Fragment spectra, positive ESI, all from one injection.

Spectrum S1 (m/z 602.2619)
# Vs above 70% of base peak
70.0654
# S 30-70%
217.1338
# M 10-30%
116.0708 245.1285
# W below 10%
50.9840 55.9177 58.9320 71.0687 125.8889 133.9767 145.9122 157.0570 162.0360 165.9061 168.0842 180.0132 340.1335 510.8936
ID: Main product ions: 217.1338 C13H17N2O+, 116.0708 C5H10NO2+, 70.0654 C4H8N+. Ion C29H40N5O7S+, likely [M+H]+ of C29H39N5O7S; structure open. Likely class: Polypeptides. Observed at 5.4 min.
Ranked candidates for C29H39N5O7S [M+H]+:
- CSCCC(NC(=O)C1CCC(=O)N1)C(=O)N1CCCC1C(=O)NC(Cc1ccccc1)C(=O)N1CCCC1C(=O)O (in silico) (21%)
- something else (79%)

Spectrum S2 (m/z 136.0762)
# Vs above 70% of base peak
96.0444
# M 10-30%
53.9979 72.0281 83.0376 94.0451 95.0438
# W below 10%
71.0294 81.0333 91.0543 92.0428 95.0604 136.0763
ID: Composition C8H10NO+; not identified further. Observed at 5.4 min.

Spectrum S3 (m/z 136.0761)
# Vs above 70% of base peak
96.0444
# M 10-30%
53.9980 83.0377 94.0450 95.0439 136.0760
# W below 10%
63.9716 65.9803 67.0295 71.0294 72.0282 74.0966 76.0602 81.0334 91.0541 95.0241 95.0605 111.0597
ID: Composition C8H10NO+; not identified further. Observed at 5.8 min.

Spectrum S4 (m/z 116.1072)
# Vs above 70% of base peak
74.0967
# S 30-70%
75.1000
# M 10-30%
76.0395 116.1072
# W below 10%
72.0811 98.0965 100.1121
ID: Composition C6H14NO+; not identified further. Observed at 6.6 min.

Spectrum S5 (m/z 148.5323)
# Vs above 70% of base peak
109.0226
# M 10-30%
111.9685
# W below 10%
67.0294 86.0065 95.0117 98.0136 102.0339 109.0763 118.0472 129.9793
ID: Not annotated. Observed at 7.0 min.

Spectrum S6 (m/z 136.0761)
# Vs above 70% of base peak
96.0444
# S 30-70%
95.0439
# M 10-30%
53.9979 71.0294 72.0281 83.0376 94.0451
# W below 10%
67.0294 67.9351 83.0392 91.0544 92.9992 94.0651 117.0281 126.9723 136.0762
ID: Main product ions: 96.0444 C5H6NO+, 53.9979 C2NO+. Composition C8H10NO+; not identified further. Observed at 7.4 min.

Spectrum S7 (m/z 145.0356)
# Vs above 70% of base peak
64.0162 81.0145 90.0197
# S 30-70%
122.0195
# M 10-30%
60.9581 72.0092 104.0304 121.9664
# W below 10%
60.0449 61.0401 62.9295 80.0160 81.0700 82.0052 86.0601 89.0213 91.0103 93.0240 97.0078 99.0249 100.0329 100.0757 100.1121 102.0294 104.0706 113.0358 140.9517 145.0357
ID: Unknown. Observed at 7.8 min.

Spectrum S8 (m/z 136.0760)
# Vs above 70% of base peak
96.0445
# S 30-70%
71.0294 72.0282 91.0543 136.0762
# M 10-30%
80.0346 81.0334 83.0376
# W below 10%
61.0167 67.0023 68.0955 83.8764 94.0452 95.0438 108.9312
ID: Fragments: 96.0445 C5H6NO+, 91.0543 C7H7+, 81.0334 C5H5O+. Composition C8H10NO+; not identified further. Observed at 9.0 min.

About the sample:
Sample origin: Staphylococcus aureus
MS platform: Q Exactive
Preparation in this study: Culture supernatant sampled every 30 min; reverse-phase C18 LC-MS/MS on a Q Exactive, electrospray positive mode.
Run details: medium: cation-adjusted Mueller-Hinton broth; material: culture supernatant; strain: USA300; time: 60 min; method: C18 reverse phase, positive ESI, Q Exactive
Data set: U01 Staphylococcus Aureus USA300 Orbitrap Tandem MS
Keywords: RPMI, CA-MHB, Exometabolomics
MassIVE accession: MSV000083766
